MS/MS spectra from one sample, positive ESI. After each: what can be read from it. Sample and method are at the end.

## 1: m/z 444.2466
70.0715 (10)
86.1020 (7)
130.0546 (13)
147.0805 (50) C10H11O+
148.0835 (3)
169.1370 (2)
173.1325 (27) C13H17+
174.1346 (3)
227.1058 (12) C15H15O2+
230.1161 (7)
244.1321 (100)
245.1351 (13)
Call: Ion C19H34N5O7+, likely [M+H]+ of C19H33N5O7; structure open. RT = 153 s.
Structure candidates for C19H33N5O7 [M+H]+, most likely first: CCC(C)C(NC(=O)C(N)CO)C(=O)N1CCCC1C(=O)NC(CCC(N)=O)C(=O)O (in silico) (13%); CC(C)CC(NC(=O)C(N)CO)C(=O)N1CCCC1C(=O)NC(CCC(N)=O)C(=O)O (in silico) (6%); something else (81%)

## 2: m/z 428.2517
70.0708 (10)
84.0862 (2)
86.1018 (9)
129.1066 (4)
130.0547 (8)
147.0806 (51) C10H11O+
148.0834 (2)
157.1077 (3)
157.1378 (14)
185.0948 (3)
185.1327 (2)
197.1323 (3)
215.1444 (5) C15H19O+
217.1237 (3)
227.1062 (10) C15H15O2+
228.1141 (3)
244.1315 (100)
245.1357 (17)
Call: Ion C19H34N5O6+, likely [M+H]+ of C19H33N5O6; structure open. Class: Polypeptides. RT = 153 s.
Structure candidates for C19H33N5O6 [M+H]+, most likely first: CCC(C)C(NC(=O)C(C)N)C(=O)N1CCCC1C(=O)NC(CCC(N)=O)C(=O)O (in silico) (8%); CC(C)CC(NC(=O)C(C)N)C(=O)N1CCCC1C(=O)NC(CCC(N)=O)C(=O)O (in silico) (4%); CCC(C)C(N)C(=O)NC(C)C(=O)N1CCCC1C(=O)NC(CCC(N)=O)C(=O)O (in silico) (3%); something else (85%)

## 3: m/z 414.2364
70.0719 (20)
84.0867 (3)
86.1027 (11)
116.0752 (10)
129.1067 (4)
130.0537 (18)
143.1222 (25)
144.1259 (4)
147.0807 (69) C10H11O+
148.0836 (3)
157.1365 (4)
171.1190 (4)
196.0657 (3)
213.1276 (31) C15H17O+
214.1282 (6)
227.1059 (15) C15H15O2+ (loss of C3H17N5O4)
244.1323 (100) C15H18NO2+ (loss of C3H14N4O4)
245.1337 (14)
Call: Ion C18H32N5O6+, likely [M+H]+ of C18H31N5O6; structure open. Class: Polypeptides. RT = 157 s.
Structure candidates for C18H31N5O6 [M+H]+, most likely first: CCC(C)C(NC(=O)CN)C(=O)N1CCCC1C(=O)NC(CCC(N)=O)C(=O)O (in silico) (12%); CC(C)CC(NC(=O)CN)C(=O)N1CCCC1C(=O)NC(CCC(N)=O)C(=O)O (in silico) (8%); something else (80%)

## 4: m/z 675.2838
70.0722 (4)
157.1017 (7) C12H13+
185.0955 (17) C13H13O+
199.0743 (2)
217.0854 (5) C13H13O3+
227.0701 (5) C14H11O3+
235.0950 (17)
244.1326 (7) C15H18NO2+
245.0802 (24)
246.0824 (3)
314.1366 (5)
332.1476 (100)
333.1508 (14)
334.1550 (2)
344.1470 (4)
431.2130 (3)
675.2849 (3) precursor
Call: Ion C27H43N6O14+, likely [M+H]+ of C27H42N6O14; structure open. RT = 160 s

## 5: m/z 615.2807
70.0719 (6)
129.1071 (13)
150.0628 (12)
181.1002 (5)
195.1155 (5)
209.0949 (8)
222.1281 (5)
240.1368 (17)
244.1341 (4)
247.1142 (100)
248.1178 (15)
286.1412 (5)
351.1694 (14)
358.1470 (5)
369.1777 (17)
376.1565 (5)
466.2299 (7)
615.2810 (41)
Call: Ion C26H43N6O9S+, likely [M+H]+ of C26H42N6O9S; structure open. RT = 160 s.
Structure candidates for C26H42N6O9S [M+H]+, most likely first: CSCCC(NC(=O)C1CCCN1C(=O)C(CCC(=O)O)NC(=O)C(CCCCN)NC(=O)C1CCC(=O)N1)C(=O)O (in silico) (23%); something else (77%)

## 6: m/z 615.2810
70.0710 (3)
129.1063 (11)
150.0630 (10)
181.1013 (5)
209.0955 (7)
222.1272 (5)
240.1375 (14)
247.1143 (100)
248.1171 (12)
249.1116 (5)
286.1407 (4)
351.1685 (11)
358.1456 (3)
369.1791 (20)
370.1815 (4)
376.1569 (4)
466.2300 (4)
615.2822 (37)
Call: Ion C26H43N6O9S+, likely [M+H]+ of C26H42N6O9S; structure open. Class: Polypeptides. RT = 163 s.
Structure candidates for C26H42N6O9S [M+H]+, most likely first: CSCCC(NC(=O)C1CCCN1C(=O)C(CCC(=O)O)NC(=O)C(CCCCN)NC(=O)C1CCC(=O)N1)C(=O)O (in silico) (21%); something else (79%)

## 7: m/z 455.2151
70.0716 (19)
84.0501 (7)
102.0597 (4)
110.0761 (2)
167.0854 (10) C13H11+
169.1377 (7)
181.1012 (3)
195.0796 (7) C14H11O+
213.0906 (5) C14H13O2+
215.1423 (100) C15H19O+
216.1449 (11)
241.0850 (4) C15H13O3+
292.1313 (2)
Call: Composition C20H31N4O8+; not identified further. Class: Polypeptides. RT = 173 s

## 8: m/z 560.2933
70.0708 (8)
86.1021 (8)
129.1058 (3)
183.1529 (12)
185.0974 (3)
199.1112 (5) C14H15O+
203.1060 (37) C13H15O2+
211.1466 (6) C16H19+
215.1418 (3)
217.1217 (100) C14H17O2+
218.1246 (12)
219.0830 (4)
231.1007 (48) C14H15O3+
232.1036 (5)
244.1326 (3)
316.1889 (8)
330.2038 (5) C15H28N3O5+
344.1845 (5) C15H26N3O6+
Call: Ion C24H42N5O10+, likely [M+H]+ of C24H41N5O10; structure open. Class: Polypeptides. RT = 175 s.
Structure candidates for C24H41N5O10 [M+H]+, most likely first: CCC(C)C(NC(=O)C(CCC(=O)O)NC(=O)C(N)C(C)O)C(=O)N1CCCC1C(=O)NC(C(=O)O)C(C)O (in silico) (10%); CC(C)CC(NC(=O)C(CCC(=O)O)NC(=O)C(N)C(C)O)C(=O)N1CCCC1C(=O)NC(C(=O)O)C(C)O (in silico) (5%); something else (85%)

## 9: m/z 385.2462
70.0715 (24)
86.1020 (10)
110.0761 (13)
127.0912 (42)
128.0929 (3)
143.1216 (5)
155.0864 (48) C12H11+
156.0882 (3)
169.1376 (7)
171.1167 (4)
215.1423 (100) C15H19O+ (loss of C3H14N4O4)
216.1456 (11)
235.1216 (3)
255.1360 (4)
259.1375 (4)
266.1272 (6)
272.1631 (24)
363.1793 (4)
Call: Ion C18H33N4O5+, likely [M+H]+ of C18H32N4O5; structure open. Class: Polypeptides. RT = 176 s.
Structure candidates for C18H32N4O5 [M+H]+, most likely first: CC(C)CC(N)C(=O)NCC(=O)N1CCCC1C(=O)NC(C(=O)O)C(C)C (in silico) (9%); CCC(C)C(N)C(=O)NCC(=O)N1CCCC1C(=O)NC(C(=O)O)C(C)C (in silico) (7%); something else (84%)

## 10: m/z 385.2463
70.0717 (21)
86.1022 (9)
110.0759 (4)
127.0912 (48)
128.0936 (4)
143.1225 (4)
155.0860 (48) C12H11+
156.0887 (4)
169.1373 (6)
171.1167 (4) C13H15+
215.1425 (100) C15H19O+ (loss of C3H14N4O4)
216.1456 (11)
226.1585 (3)
255.1369 (4)
266.1272 (2)
272.1634 (24)
273.1658 (3)
Call: Ion C18H33N4O5+, likely [M+H]+ of C18H32N4O5; structure open. Class: Polypeptides. RT = 178 s.
Structure candidates for C18H32N4O5 [M+H]+, most likely first: CC(C)CC(N)C(=O)NCC(=O)N1CCCC1C(=O)NC(C(=O)O)C(C)C (in silico) (9%); CCC(C)C(N)C(=O)NCC(=O)N1CCCC1C(=O)NC(C(=O)O)C(C)C (in silico) (7%); something else (84%)

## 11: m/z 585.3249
70.0715 (9)
86.1020 (14)
131.1223 (20)
169.1365 (8)
197.1316 (11) C15H17+
199.1117 (29) C14H15O+
225.1257 (8)
226.1215 (30)
227.1063 (54) C15H15O2+
229.1212 (24)
242.1526 (19)
247.1320 (11)
325.1904 (7)
339.2038 (11)
344.1837 (100)
345.1858 (17)
486.2560 (17) C21H36N5O8+ (loss of C5H9NO)
585.3263 (19) precursor
Call: Ion C26H45N6O9+, likely [M+H]+ of C26H44N6O9; structure open. RT = 180 s

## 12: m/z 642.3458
70.0715 (9)
115.0914 (11)
143.1223 (7)
198.1268 (18) C14H16N+
226.1217 (84) C15H16NO+
227.1238 (9)
229.1219 (7) C15H17O2+
244.1323 (11)
314.1750 (8)
355.1638 (35) C15H23N4O6+
356.1649 (7)
357.1775 (13)
375.1885 (9) C15H27N4O7+
413.2426 (8)
455.2157 (17)
472.2419 (100)
473.2429 (24)
525.2673 (6)
Call: Ion C28H48N7O10+, likely [M+H]+ of C28H47N7O10; structure open. RT = 186 s

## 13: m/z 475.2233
70.0717 (10)
104.0581 (4)
153.0699 (4)
159.0631 (3)
171.0805 (29) C12H11O+
172.0833 (2)
183.1523 (6)
219.0827 (20)
220.0858 (2)
229.1580 (100) C16H21O+
230.1606 (13)
247.0772 (2)
Call: Composition C20H35N4O7S+; not identified further. RT = 189 s

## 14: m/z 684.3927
86.1020 (8)
133.0653 (3)
185.1686 (5)
213.0904 (7) C14H13O2+
215.1425 (15) C15H19O+
230.1168 (100)
231.1194 (11)
243.1371 (86)
244.1402 (12)
328.2253 (3)
329.1836 (8)
356.2201 (48)
357.2227 (10)
427.2930 (6)
455.2887 (12)
456.2898 (3)
681.3234 (4)
684.3947 (4) precursor
Call: Ion C31H54N7O10+, likely [M+H]+ of C31H53N7O10; structure open. Class: Carboxylic acids and derivatives. RT = 194 s

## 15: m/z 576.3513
110.0761 (38)
116.0753 (16)
138.0707 (8)
178.1377 (17)
183.1530 (60)
184.1563 (8)
206.1323 (5)
211.1477 (71) C16H19+
212.1505 (9)
223.1587 (100)
224.1617 (13)
229.1577 (13)
251.1534 (79) C17H19N2+
252.1563 (11)
326.2105 (38)
327.2124 (7)
461.2885 (13)
576.3509 (21) precursor
Call: Ion C28H46N7O6+, likely [M+H]+ of C28H45N7O6; structure open. Class: Polypeptides. RT = 195 s.
Structure candidates for C28H45N7O6 [M+H]+, most likely first: CC(C)CC(NC(=O)C1CCCN1C(=O)C(CC(C)C)NC(=O)C(N)Cc1cnc[nH]1)C(=O)N1CCCC1C(=O)O (30%); CC(C)CC(N)C(=O)NC(Cc1cnc[nH]1)C(=O)N1CCCC1C(=O)NC(CC(C)C)C(=O)N1CCCC1C(=O)O (in silico) (4%); something else (66%)

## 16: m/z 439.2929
70.0715 (16)
86.1019 (12)
98.0648 (8)
126.0592 (10)
183.1534 (22)
184.1560 (3)
195.1163 (3)
211.1475 (16) C16H19+
212.1520 (2)
229.1579 (100) C16H21O+
230.1612 (13)
326.2100 (79)
327.2139 (18)
328.2146 (2)
439.2939 (2) precursor
Call: Ion C22H39N4O5+, likely [M+H]+ of C22H38N4O5; structure open. RT = 196 s.
Structure candidates for C22H38N4O5 [M+H]+, most likely first: CC(C)CC(N)C(=O)N1CCCC1C(=O)N1CCCC1C(=O)NC(CC(C)C)C(=O)O (9%); CCC(C)C(N)C(=O)N1CCCC1C(=O)N1CCCC1C(=O)NC(CC(C)C)C(=O)O (in silico) (7%); CCC(C)C(NC(=O)C1CCCN1C(=O)C1CCCN1C(=O)C(N)CC(C)C)C(=O)O (in silico) (4%); CCC(C)C(N)C(=O)N1CCCC1C(=O)N1CCCC1C(=O)NC(C(=O)O)C(C)CC (in silico) (4%); something else (76%)

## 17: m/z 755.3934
70.0713 (5)
86.1016 (8)
167.0856 (6) C13H11+
184.1119 (13) C13H14N+
195.0798 (5) C14H11O+
212.1062 (72) C14H14NO+
213.1092 (8)
229.1580 (100) C16H21O+
230.1611 (12)
309.1518 (6) C9H21N6O6+
316.1532 (11)
343.2004 (10)
413.2065 (7)
423.2251 (5)
440.2523 (82)
441.2549 (20)
527.2467 (10)
755.3938 (13) precursor
Call: Ion C33H55N8O12+, likely [M+H]+ of C33H54N8O12; structure open. RT = 197 s

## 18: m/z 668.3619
70.0714 (6)
167.0855 (6) C13H11+
184.1120 (13) C13H14N+
195.0802 (6) C14H11O+
201.1269 (11) C14H17O+
212.1065 (60) C14H14NO+
213.1088 (7)
229.1581 (100) C16H21O+
230.1609 (13)
264.1366 (3)
292.1313 (2)
309.1494 (7) C20H21O3+
326.1742 (7)
343.1997 (9)
423.2252 (5)
440.2521 (48)
441.2554 (12)
651.3370 (2)
Call: Ion C30H50N7O10+, likely [M+H]+ of C30H49N7O10; structure open. Class: Peptidomimetics. RT = 199 s

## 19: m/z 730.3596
70.0717 (10)
129.1071 (6)
147.1173 (10) C11H15+
217.1371 (23) C10H21N2OS+
218.1404 (4)
226.1585 (14) C16H20N+
243.0828 (2)
244.1687 (100) C16H22NO+
245.1319 (6)
245.1720 (13)
340.1350 (20)
341.1372 (4)
391.2360 (6)
459.2070 (4)
487.2032 (3)
488.2885 (13)
489.2914 (4)
730.3604 (99) precursor
Call: Ion C35H52N7O8S+, likely [M+H]+ of C35H51N7O8S; structure open. RT = 203 s.
Structure candidates for C35H51N7O8S [M+H]+, most likely first: CSCCC(NC(=O)C1CCC(=O)N1)C(=O)N1CCCC1C(=O)NC(Cc1ccccc1)C(=O)N1CCCC1C(=O)NC(CCCCN)C(=O)O (in silico) (23%); something else (77%)

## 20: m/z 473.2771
70.0712 (19)
120.0858 (11)
183.1518 (8)
197.1308 (2)
211.1481 (4) C16H19+
217.1371 (31)
218.1401 (5)
229.1585 (100) C16H21O+
230.1594 (13)
231.1673 (2)
245.1321 (7) C19H17+
376.2258 (4)
Call: Ion C25H37N4O5+, likely [M+H]+ of C25H36N4O5; structure open. Class: Polypeptides. RT = 212 s.
Structure candidates for C25H36N4O5 [M+H]+, most likely first: CCC(C)C(NC(=O)C1CCCN1C(=O)C(Cc1ccccc1)NC(=O)C1CCCN1)C(=O)O (in silico) (11%); CC(C)CC(NC(=O)C1CCCN1C(=O)C(Cc1ccccc1)NC(=O)C1CCCN1)C(=O)O (in silico) (6%); something else (83%)

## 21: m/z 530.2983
70.0716 (7)
120.0852 (5)
127.0909 (26)
155.0857 (46) C12H11+
156.0894 (4)
183.1534 (3)
217.1367 (3)
229.1579 (100) C16H21O+
230.1612 (15)
245.1315 (2)
274.1578 (3)
284.1421 (6) C21H18N+
302.1526 (6)
376.2248 (4)
399.2035 (3)
530.2979 (3) precursor
Call: Ion C27H40N5O6+, likely [M+H]+ of C27H39N5O6; structure open. Class: Polypeptides. RT = 213 s.
Structure candidates for C27H39N5O6 [M+H]+, most likely first: CCC(C)C(NC(=O)C1CCCN1C(=O)C(Cc1ccccc1)NC(=O)C1CCCN1C(=O)CN)C(=O)O (49%); CC(C)CC(NC(=O)C1CCCN1C(=O)C(Cc1ccccc1)NC(=O)C1CCCN1C(=O)CN)C(=O)O (21%); something else (30%)

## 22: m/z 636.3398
70.0713 (17)
86.1027 (16)
116.0756 (11)
120.0847 (23)
136.0808 (19)
147.0811 (13) C10H11O+
211.1460 (9) C11H19N2O2+
229.1575 (15)
233.1312 (100) C18H17+
233.1686 (21)
234.1335 (13)
244.1316 (44)
245.1319 (15) C19H17+
261.1270 (83) C19H17O+
261.1602 (18) C15H21N2O2+
279.1376 (20) C19H19O2+
365.2261 (12)
376.1877 (35) C19H26N3O5+
Call: Ion C34H46N5O7+, likely [M+H]+ of C34H45N5O7; structure open. RT = 214 s.
Structure candidates for C34H45N5O7 [M+H]+, most likely first: CCC(C)C(NC(=O)C(N)Cc1ccccc1)C(=O)N1CCCC1C(=O)NC(Cc1ccc(O)cc1)C(=O)N1CCCC1C(=O)O (in silico) (7%); CC(C)CC(NC(=O)C(N)Cc1ccccc1)C(=O)N1CCCC1C(=O)NC(Cc1ccc(O)cc1)C(=O)N1CCCC1C(=O)O (in silico) (5%); something else (88%)

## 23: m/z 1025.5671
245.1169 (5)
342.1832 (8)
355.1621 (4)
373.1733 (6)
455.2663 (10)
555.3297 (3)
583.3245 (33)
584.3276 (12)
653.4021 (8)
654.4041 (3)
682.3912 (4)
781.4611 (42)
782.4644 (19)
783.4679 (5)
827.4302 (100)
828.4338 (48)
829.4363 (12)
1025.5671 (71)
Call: No confident match or formula. RT = 218 s

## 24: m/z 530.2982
70.0723 (11)
86.1012 (3)
110.0740 (4)
120.0856 (6)
127.0915 (28)
155.0859 (53) C12H11+
156.0878 (9)
183.1536 (12)
217.1351 (5) C13H17N2O+
229.1570 (100)
230.1617 (18)
233.0974 (4)
245.1334 (3)
274.1561 (5) C15H20N3O2+
284.1440 (8) C21H18N+
302.1519 (9)
376.2297 (4) C25H30NO2+ (loss of C2H10N4O4)
530.2994 (4) precursor
Call: Ion C27H40N5O6+, likely [M+H]+ of C27H39N5O6; structure open. Class: Polypeptides. RT = 222 s.
Structure candidates for C27H39N5O6 [M+H]+, most likely first: CCC(C)C(NC(=O)C1CCCN1C(=O)C(Cc1ccccc1)NC(=O)C1CCCN1C(=O)CN)C(=O)O (49%); CC(C)CC(NC(=O)C1CCCN1C(=O)C(Cc1ccccc1)NC(=O)C1CCCN1C(=O)CN)C(=O)O (21%); something else (30%)

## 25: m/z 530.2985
70.0704 (7)
86.1034 (4)
120.0873 (6)
127.0915 (34)
155.0846 (35) C12H11+
183.1518 (6)
217.1346 (3)
229.1578 (100) C16H21O+
230.1594 (16)
233.1025 (3)
245.1317 (4)
263.1350 (4)
274.1581 (3)
284.1393 (6) C16H18N3O2+
302.1551 (13)
303.1544 (3)
376.2256 (4)
530.2970 (4) precursor
Call: Ion C27H40N5O6+, likely [M+H]+ of C27H39N5O6; structure open. Class: Polypeptides. RT = 223 s.
Structure candidates for C27H39N5O6 [M+H]+, most likely first: CCC(C)C(NC(=O)C1CCCN1C(=O)C(Cc1ccccc1)NC(=O)C1CCCN1C(=O)CN)C(=O)O (49%); CC(C)CC(NC(=O)C1CCCN1C(=O)C(Cc1ccccc1)NC(=O)C1CCCN1C(=O)CN)C(=O)O (21%); something else (30%)

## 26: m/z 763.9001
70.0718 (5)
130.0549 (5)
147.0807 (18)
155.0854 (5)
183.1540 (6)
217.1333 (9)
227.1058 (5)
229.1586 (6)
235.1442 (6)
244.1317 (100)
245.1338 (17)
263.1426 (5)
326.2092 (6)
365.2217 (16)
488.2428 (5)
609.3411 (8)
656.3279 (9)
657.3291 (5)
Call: Unknown. RT = 225 s

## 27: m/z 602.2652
70.0710 (19)
116.0755 (25)
120.0862 (5)
167.0854 (21)
215.0893 (9)
217.1361 (100) C10H21N2OS+
218.1392 (15)
229.1596 (5) C16H21O+
243.0834 (9) C15H15OS+
245.1315 (43)
246.1313 (7) C15H20NS+
263.1414 (12)
312.1420 (4)
340.1350 (35)
341.1380 (9)
360.1932 (29)
361.1928 (6)
459.2104 (12)
Call: Ion C29H40N5O7S+, likely [M+H]+ of C29H39N5O7S; structure open. RT = 230 s.
Structure candidates for C29H39N5O7S [M+H]+, most likely first: CSCCC(NC(=O)C1CCC(=O)N1)C(=O)N1CCCC1C(=O)NC(Cc1ccccc1)C(=O)N1CCCC1C(=O)O (in silico) (22%); something else (78%)

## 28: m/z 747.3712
70.0710 (6)
86.1023 (7)
136.0810 (4)
233.1318 (100) C18H17+
234.1360 (11)
261.1263 (57)
262.1310 (7)
279.1376 (11)
344.1972 (4) C19H26N3O3+
346.2147 (5)
372.1941 (15)
376.1895 (43)
377.1880 (9)
469.2466 (19)
489.2625 (4)
604.3121 (6) C33H42N5O6+ (loss of C6H9NO3)
632.3094 (8) C34H42N5O7+ (loss of C5H9NO2)
633.3094 (5)
Call: Ion C39H51N6O9+, likely [M+H]+ of C39H50N6O9; structure open. Class: Polypeptides. RT = 240 s

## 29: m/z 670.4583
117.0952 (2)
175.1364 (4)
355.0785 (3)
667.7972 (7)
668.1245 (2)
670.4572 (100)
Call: No annotation. RT = 439 s

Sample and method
Organism or sample type: Staphylococcus aureus
Instrument: maXis
Preparation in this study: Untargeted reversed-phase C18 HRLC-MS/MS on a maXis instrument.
Medium: CA-MHB
Method: RP-C18 untargeted HRLC-MS/MS, maXis
Project: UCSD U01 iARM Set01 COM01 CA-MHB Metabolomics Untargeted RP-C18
